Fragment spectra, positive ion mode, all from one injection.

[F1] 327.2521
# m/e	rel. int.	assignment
67.0545	0.318	C5H7+
71.0857	0.477	C5H11+
81.0700	0.380	C6H9+
93.0698	0.305	C7H9+
95.0857	0.271	C7H11+
99.0804	0.403	C6H11O+
109.1011	0.299	C8H13+
125.0962	0.309	C8H13O+
135.1168	0.277	C10H15+ (loss of C9H20O4)
141.1273	0.760	C9H17O+ (loss of C10H18O3)
159.0920	0.286
169.1219	0.273	C10H17O2+ (loss of C9H18O2)
277.2160	0.738	C18H29O2+ (loss of CH6O2)
295.2261	1.000	C18H31O3+ (loss of CH4O)
Result: The ion is C19H35O4+. Another ion of the same compound would help confirm this. (p = 0.95). Retention 335 s.

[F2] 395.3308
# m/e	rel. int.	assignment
81.0700	0.410	C6H9+
95.0855	0.662	C7H11+
107.0855	0.293	C8H11+
109.1010	0.309	C8H13+
119.0852	0.303	C9H11+
121.1011	0.324	C9H13+
149.1325	0.444	C11H17+
161.0960	1.000	C11H13O+
163.1477	0.293	C12H19+
177.1641	0.381	C13H21+
189.1272	0.440	C13H17O+
189.1637	0.426	C14H21+
205.1592	0.312	C14H21O+ (loss of C14H22)
395.3318	0.942	C28H43O+ (precursor)
Result: Tentative composition C28H43O+. (p = 0.78). Retention 336 s.

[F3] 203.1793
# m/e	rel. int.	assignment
93.0696	0.088	C7H9+ (loss of C8H14)
95.0856	0.304	C7H11+ (loss of C8H12)
97.1010	0.082	C7H13+ (loss of C8H10)
105.0698	0.367	C8H9+ (loss of C7H14)
107.0857	0.281	C8H11+ (loss of C7H12)
109.1011	0.192	C8H13+ (loss of C7H10)
119.0855	0.415	C9H11+ (loss of C6H12)
121.1011	0.195	C9H13+ (loss of C6H10)
133.1009	0.469	C10H13+ (loss of C5H10)
147.1167	0.537	C11H15+ (loss of C4H8)
161.1323	0.254	C12H17+ (loss of C3H6)
175.1479	0.095	C13H19+ (loss of C2H4)
185.1320	0.086
203.1795	1.000	C15H23+ (precursor)
Result: The ion is C15H23+. (p = 1.00). Retention 339 s.

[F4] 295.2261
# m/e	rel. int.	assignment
67.0545	0.565	C5H7+
71.0857	0.640	C5H11+
81.0700	0.755	C6H9+
83.0856	0.317	C6H11+
93.0699	0.492	C7H9+
95.0854	0.493	C7H11+
97.1010	0.346	C7H13+ (loss of C11H18O3)
99.0802	0.410	C6H11O+ (loss of C12H20O2)
107.0855	0.480	C8H11+ (loss of C10H20O3)
109.1009	0.373	C8H13+ (loss of C10H18O3)
121.1009	0.307	C9H13+ (loss of C9H18O3)
133.1011	0.320	C10H13+ (loss of C8H18O3)
277.2156	0.918	C18H29O2+ (loss of H2O)
295.2262	1.000	C18H31O3+ (precursor)
Result: The ion is C18H31O3+. (p = 1.00). Retention 342 s.

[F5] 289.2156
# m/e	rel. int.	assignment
60.0448	0.169
81.0699	0.368	C6H9+
93.0699	0.143	C7H9+ (loss of C12H20O2)
95.0854	0.365	C7H11+ (loss of C12H18O2)
105.0695	0.326	C8H9+ (loss of C11H20O2)
107.0854	0.166	C8H11+ (loss of C11H18O2)
109.1011	0.162	C8H13+ (loss of C11H16O2)
119.0852	0.158	C9H11+ (loss of C10H18O2)
147.1167	0.300	C11H15+ (loss of C8H14O2)
161.1329	0.279	C12H17+ (loss of C7H12O2)
173.1321	0.151	C13H17+ (loss of C6H12O2)
253.1951	0.656	C19H25+ (loss of 2 H2O)
271.2050	0.406	C19H27O+ (loss of H2O)
289.2160	1.000	C19H29O2+ (precursor)
Result: The ion is C19H29O2+. (p = 1.00). Retention 341 s.

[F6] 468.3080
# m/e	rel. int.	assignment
81.0701	0.040
86.0966	0.196	C5H12N+
104.1069	0.848	C5H14NO+
124.9994	0.066	C2H6O4P+
184.0731	1.000	C5H15NO4P+
450.2979	0.072	C22H45NO6P+ (loss of H2O)
468.3087	0.108	C22H47NO7P+ (precursor)
Result: Lipid: LPC 14:0 (C22H46NO7P, [M+H]+). Branching and the place of the chain on the backbone are not determined. Retention 340 s.

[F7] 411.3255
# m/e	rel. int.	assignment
81.0698	0.348	C6H9+
95.0855	0.567	C7H11+
107.0854	0.416	C8H11+
109.1013	0.476	C8H13+
121.1011	0.386	C9H13+
123.1168	0.389	C9H15+
137.0596	0.947	C8H9O2+
149.1325	0.542	C11H17+
161.1322	0.438	C12H17+
177.0910	1.000	C11H13O2+
187.1480	0.411	C14H19+
203.1795	0.521	C15H23+
205.1228	0.442	C13H17O2+
411.3264	0.774	C28H43O2+ (precursor)
Result: The ion is C28H43O2+. (p = 0.99). Retention 335 s.

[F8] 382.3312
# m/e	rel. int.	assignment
67.0546	0.092	C5H7+
81.0701	0.116	C6H9+
83.0853	0.033	C6H11+
95.0855	0.129	C7H11+
97.1013	0.028	C7H13+
102.0912	0.373	C5H12NO+
104.1068	0.275	C5H14NO+
109.1009	0.044	C8H13+
119.0854	0.033	C9H11+
121.1014	0.029	C9H13+
145.1015	0.033	C11H13+
190.8950	0.028
225.1100	0.043
382.3316	1.000	C23H44NO3+ (precursor)
Result: The ion is C23H44NO3+. (p = 1.00). Retention 335 s.

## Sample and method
Sample origin: Mus musculus
Acquired on: Q Exactive
Study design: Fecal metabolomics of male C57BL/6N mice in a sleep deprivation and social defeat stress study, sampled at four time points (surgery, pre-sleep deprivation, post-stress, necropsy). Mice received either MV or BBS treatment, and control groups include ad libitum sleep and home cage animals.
Extract: methanol-water (1:1)
Method: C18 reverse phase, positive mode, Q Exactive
Strain: C57BL/6N
Time: pre sleep deprivation
Latitude and longitude as deposited: 42.06 N, 87.67 W
Sleep: sleep deprivation
Material: stool
Treatment: BBS (control)
Dataset: ONR Primary - Stool
Tags: sleep, GNPS, ONR, Stool, Metabolomics
